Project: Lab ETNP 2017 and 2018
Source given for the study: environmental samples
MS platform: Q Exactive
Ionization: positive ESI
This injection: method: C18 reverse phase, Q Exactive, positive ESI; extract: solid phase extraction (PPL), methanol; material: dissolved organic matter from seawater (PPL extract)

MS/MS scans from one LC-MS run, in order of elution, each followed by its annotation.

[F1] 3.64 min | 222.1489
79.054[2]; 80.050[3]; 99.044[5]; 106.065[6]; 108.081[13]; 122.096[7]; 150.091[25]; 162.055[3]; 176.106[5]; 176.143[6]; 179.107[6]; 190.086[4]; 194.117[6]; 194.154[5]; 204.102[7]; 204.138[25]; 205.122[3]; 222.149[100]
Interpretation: Composition C13H20NO2+; not identified further. Estimated probability 1.00.
Peak assignments: 79.054 C6H7+ | 80.050 C5H6N+ | 99.044 C5H7O2+ | 106.065 C7H8N+ | 108.081 C7H10N+ | 122.096 C8H12N+ | 150.091 C9H12NO+ (C4H8O lost) | 176.106 C11H14NO+ (C2H6O lost) | 176.143 C12H18N+ (CH2O2 lost) | 179.107 C11H15O2+ (C2H5N lost) | 194.117 C11H16NO2+ (C2H4 lost) | 194.154 C12H20NO+ (CO lost) | 204.138 C13H18NO+ (H2O lost) | 205.122 C13H17O2+ (NH3 lost) | 222.149 C13H20NO2+ (precursor)

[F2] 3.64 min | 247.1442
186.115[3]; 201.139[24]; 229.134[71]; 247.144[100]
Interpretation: Composition C14H19N2O2+; not identified further. Estimated probability 1.00.
Peak assignments: 201.139 C13H17N2+ (CH2O2 lost) | 229.134 C14H17N2O+ (H2O lost) | 247.144 C14H19N2O2+ (precursor)

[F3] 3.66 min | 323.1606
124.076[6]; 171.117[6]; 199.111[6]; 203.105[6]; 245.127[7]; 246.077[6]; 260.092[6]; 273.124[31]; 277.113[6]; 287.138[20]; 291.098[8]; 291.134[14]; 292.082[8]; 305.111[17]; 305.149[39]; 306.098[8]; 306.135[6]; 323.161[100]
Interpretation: Composition C16H23N2O5+; not identified further. Estimated probability 0.98.
Peak assignments: 124.076 C7H10NO+ | 171.117 C13H15+ | 199.111 C14H15O+ | 246.077 C13H12NO4+ (C3H11NO lost) | 260.092 C14H14NO4+ (C2H9NO lost) | 273.124 C15H17N2O3+ (CH6O2 lost) | 291.134 C15H19N2O4+ (CH4O lost) | 305.149 C16H21N2O4+ (H2O lost) | 323.161 C16H23N2O5+ (precursor)

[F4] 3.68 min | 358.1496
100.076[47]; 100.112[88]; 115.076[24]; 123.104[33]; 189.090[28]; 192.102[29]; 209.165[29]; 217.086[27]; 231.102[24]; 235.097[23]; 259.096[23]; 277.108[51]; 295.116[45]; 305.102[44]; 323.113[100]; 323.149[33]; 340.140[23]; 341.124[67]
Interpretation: Composition C16H24NO8+; not identified further. Estimated probability 0.99.
Peak assignments: 115.076 C6H11O2+ | 189.090 C12H13O2+ | 192.102 C11H14NO2+ | 217.086 C13H13O3+ | 231.102 C14H15O3+ | 235.097 C13H15O4+ | 259.096 C15H15O4+ (CH9NO4 lost) | 277.108 C15H17O5+ (CH7NO3 lost) | 305.102 C16H17O6+ (2 H2O + NH3 lost) | 323.113 C16H19O7+ (H2O + NH3 lost) | 340.140 C16H22NO7+ (H2O lost) | 341.124 C16H21O8+ (NH3 lost)

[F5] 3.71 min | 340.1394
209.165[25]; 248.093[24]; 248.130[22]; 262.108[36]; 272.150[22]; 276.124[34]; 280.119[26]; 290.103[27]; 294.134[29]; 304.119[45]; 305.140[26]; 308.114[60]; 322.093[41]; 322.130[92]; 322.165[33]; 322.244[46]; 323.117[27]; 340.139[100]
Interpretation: Composition C16H22NO7+; not identified further. Estimated probability 0.99.
Peak assignments: 262.108 C14H16NO4+ (C2H6O3 lost) | 280.119 C14H18NO5+ (C2H4O2 lost) | 290.103 C15H16NO5+ (CH6O2 lost) | 294.134 C15H20NO5+ (CH2O2 lost) | 308.114 C15H18NO6+ (CH4O lost) | 322.130 C16H20NO6+ (H2O lost) | 340.139 C16H22NO7+ (precursor)

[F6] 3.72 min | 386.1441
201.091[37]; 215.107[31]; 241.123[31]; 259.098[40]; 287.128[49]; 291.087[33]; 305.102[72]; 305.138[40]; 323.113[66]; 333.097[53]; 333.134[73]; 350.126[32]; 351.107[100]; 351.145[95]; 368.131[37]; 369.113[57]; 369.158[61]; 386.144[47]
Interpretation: Composition C17H24NO9+; not identified further. Estimated probability 1.00.
Peak assignments: 201.091 C13H13O2+ | 215.107 C14H15O2+ | 241.123 C16H17O2+ | 291.087 C15H15O6+ (C2H9NO3 lost) | 305.102 C16H17O6+ (CH7NO3 lost) | 323.113 C16H19O7+ (CH5NO2 lost) | 333.097 C17H17O7+ (2 H2O + NH3 lost) | 351.107 C17H19O8+ (H2O + NH3 lost) | 386.144 C17H24NO9+ (precursor)

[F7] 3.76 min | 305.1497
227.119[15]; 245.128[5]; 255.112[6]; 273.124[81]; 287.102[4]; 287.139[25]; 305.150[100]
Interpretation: Ion C16H21N2O4+, likely [M+H]+ of C16H20N2O4; structure open. Estimated probability 0.89.
Peak assignments: 227.119 C14H15N2O+ (C2H6O3 lost) | 245.128 C14H17N2O2+ (C2H4O2 lost) | 255.112 C15H15N2O2+ (CH6O2 lost) | 273.124 C15H17N2O3+ (CH4O lost) | 287.139 C16H19N2O3+ (H2O lost) | 305.150 C16H21N2O4+ (precursor)

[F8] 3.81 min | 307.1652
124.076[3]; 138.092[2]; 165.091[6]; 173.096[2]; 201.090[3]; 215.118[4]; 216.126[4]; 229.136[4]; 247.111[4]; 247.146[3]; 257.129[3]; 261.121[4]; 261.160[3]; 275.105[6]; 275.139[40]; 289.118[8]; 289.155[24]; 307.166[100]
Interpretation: Composition C16H23N2O4+; not identified further. Estimated probability 0.91.
Peak assignments: 124.076 C7H10NO+ | 138.092 C8H12NO+ | 165.091 C10H13O2+ | 173.096 C12H13O+ | 201.090 C13H13O2+ | 215.118 C13H15N2O+ (C3H8O3 lost) | 216.126 C13H16N2O+• | 257.129 C15H17N2O2+ (CH6O2 lost) | 261.160 C15H21N2O2+ (CH2O2 lost) | 275.139 C15H19N2O3+ (CH4O lost) | 289.155 C16H21N2O3+ (H2O lost) | 307.166 C16H23N2O4+ (precursor)
